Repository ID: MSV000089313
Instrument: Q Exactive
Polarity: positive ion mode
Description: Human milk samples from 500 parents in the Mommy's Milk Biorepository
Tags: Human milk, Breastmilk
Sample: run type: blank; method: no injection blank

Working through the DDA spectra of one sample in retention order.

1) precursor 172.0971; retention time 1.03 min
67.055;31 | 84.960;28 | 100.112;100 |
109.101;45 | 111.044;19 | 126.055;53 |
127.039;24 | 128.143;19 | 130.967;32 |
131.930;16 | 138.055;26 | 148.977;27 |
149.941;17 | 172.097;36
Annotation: Ion formula C8H14NO3+; adduct and structure open.
Fragment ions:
- 67.055 C5H7+
- 100.112 C6H14N+
- 111.044 C6H7O2+
- 126.055 C6H8NO2+
- 127.039 C6H7O3+
- 138.055 C7H8NO2+
- 172.097 C8H14NO3+ (precursor)

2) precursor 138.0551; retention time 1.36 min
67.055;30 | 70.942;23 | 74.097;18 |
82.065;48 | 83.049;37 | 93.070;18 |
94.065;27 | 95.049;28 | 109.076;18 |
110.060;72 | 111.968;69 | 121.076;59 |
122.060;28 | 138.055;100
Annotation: Ion formula C7H8NO2+; adduct and structure open.
Fragment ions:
- 67.055 C5H7+
- 82.065 C5H8N+
- 83.049 C5H7O+
- 94.065 C6H8N+
- 95.049 C6H7O+
- 110.060 C6H8NO+
- 138.055 C7H8NO2+ (precursor)

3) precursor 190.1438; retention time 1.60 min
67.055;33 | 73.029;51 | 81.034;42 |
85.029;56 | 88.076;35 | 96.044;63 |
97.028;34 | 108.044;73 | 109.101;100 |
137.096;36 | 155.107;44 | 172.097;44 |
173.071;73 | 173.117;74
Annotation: Ion formula C9H20NO3+; adduct and structure open.
Fragment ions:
- 67.055 C5H7+
- 73.029 C3H5O2+
- 81.034 C5H5O+
- 85.029 C4H5O2+
- 97.028 C5H5O2+
- 109.101 C8H13+
- 137.096 C9H13O+
- 155.107 C9H15O2+
- 173.117 C9H17O3+
